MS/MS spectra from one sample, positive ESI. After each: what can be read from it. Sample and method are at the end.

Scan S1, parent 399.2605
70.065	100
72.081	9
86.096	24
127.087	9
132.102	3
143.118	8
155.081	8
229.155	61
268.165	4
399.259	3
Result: Composition C19H35N4O5+; not identified further. Estimated probability 1.00. Retention time: 4.2 min.
Peak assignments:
- 399.259: C19H35N4O5+ (precursor)
- 229.155: C11H21N2O3+
- 155.081: C7H11N2O2+
- 143.118: C7H15N2O+
- 127.087: C6H11N2O+
- 86.096: C5H12N+
- 72.081: C4H10N+
- 70.065: C4H8N+

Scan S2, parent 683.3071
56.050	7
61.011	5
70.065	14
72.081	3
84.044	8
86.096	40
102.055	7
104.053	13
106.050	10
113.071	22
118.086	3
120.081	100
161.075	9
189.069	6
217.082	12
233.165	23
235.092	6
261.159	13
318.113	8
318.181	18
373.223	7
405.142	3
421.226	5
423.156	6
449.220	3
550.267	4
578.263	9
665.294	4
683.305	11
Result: C30H47N6O10S+; most likely C30H46N6O10S as [M+H]+. No structure assigned. Likely class: Polypeptides. Estimated probability 0.98. Retention time: 4.2 min.
Structure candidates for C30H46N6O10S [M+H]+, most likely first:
- CSCCC(NC(=O)CNC(=O)C(Cc1ccccc1)NC(=O)C(N)CC(C)C)C(=O)NC(CCC(=O)O)C(=O)NC(CO)C(=O)O (in silico), p=12%
- none of these, p=88%
Peak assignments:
- 683.305: C30H47N6O10S+ (precursor)
- 318.181: C17H24N3O3+
- 261.159: C15H21N2O2+
- 235.092: C8H15N2O6+
- 233.165: C14H21N2O+
- 217.082: C8H13N2O5+
- 161.075: C6H13N2OS+
- 120.081: C8H10N+
- 113.071: C5H9N2O+
- 106.050: C3H8NO3+
- 104.053: C4H10NS+
- 102.055: C4H8NO2+
- 86.096: C5H12N+
- 84.044: C4H6NO+
- 70.065: C4H8N+
- 61.011: C2H5S+
- 56.050: C3H6N+

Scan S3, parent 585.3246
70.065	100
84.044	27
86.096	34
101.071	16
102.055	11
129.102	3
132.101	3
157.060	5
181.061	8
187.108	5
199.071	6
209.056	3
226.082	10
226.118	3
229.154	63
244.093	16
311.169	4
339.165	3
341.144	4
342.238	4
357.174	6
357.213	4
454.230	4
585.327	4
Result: C26H45N6O9+; most likely C26H44N6O9 as [M+H]+. No structure assigned. Likely class: Polypeptides. Estimated probability 0.97. Retention time: 4.2 min.
Peak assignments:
- 585.327: C26H45N6O9+ (precursor)
- 454.230: C20H32N5O7+
- 357.213: C16H29N4O5+
- 244.093: C9H14N3O5+
- 229.154: C11H21N2O3+
- 226.082: C9H12N3O4+
- 199.071: C8H11N2O4+
- 187.108: C8H15N2O3+
- 181.061: C8H9N2O3+
- 157.060: C6H9N2O3+
- 102.055: C4H8NO2+
- 101.071: C4H9N2O+
- 86.096: C5H12N+
- 84.044: C4H6NO+
- 70.065: C4H8N+

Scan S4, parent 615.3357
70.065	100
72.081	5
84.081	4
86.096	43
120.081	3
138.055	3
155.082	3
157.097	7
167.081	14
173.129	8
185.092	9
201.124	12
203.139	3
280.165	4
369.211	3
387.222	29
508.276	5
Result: C27H47N6O10+; most likely C27H46N6O10 as [M+H]+. No structure assigned. Likely class: Polypeptides. Estimated probability 0.97. Retention time: 4.2 min.
Peak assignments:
- 508.276: C24H38N5O7+
- 201.124: C9H17N2O3+
- 185.092: C8H13N2O3+
- 173.129: C8H17N2O2+
- 167.081: C8H11N2O2+
- 157.097: C7H13N2O2+
- 86.096: C5H12N+
- 72.081: C4H10N+
- 70.065: C4H8N+

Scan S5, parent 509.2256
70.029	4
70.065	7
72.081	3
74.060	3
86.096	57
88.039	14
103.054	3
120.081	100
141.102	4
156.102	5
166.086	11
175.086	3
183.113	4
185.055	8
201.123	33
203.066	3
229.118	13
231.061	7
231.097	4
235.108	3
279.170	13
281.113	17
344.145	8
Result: C23H33N4O9+; most likely C23H32N4O9 as [M+H]+. No structure assigned. Estimated probability 0.94. Retention time: 4.2 min.
Peak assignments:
- 344.145: C14H22N3O7+
- 281.113: C13H17N2O5+
- 279.170: C15H23N2O3+
- 231.061: C8H11N2O6+
- 229.118: C10H17N2O4+
- 201.123: C9H17N2O3+
- 185.055: C7H9N2O4+
- 166.086: C9H12NO2+
- 156.102: C8H14NO2+
- 141.102: C7H13N2O+
- 120.081: C8H10N+
- 88.039: C3H6NO2+
- 86.096: C5H12N+
- 70.065: C4H8N+

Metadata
Organism: Homo sapiens
MS platform: Q Exactive
Treatment: before Trikafta
Clinical group: cystic fibrosis
Title: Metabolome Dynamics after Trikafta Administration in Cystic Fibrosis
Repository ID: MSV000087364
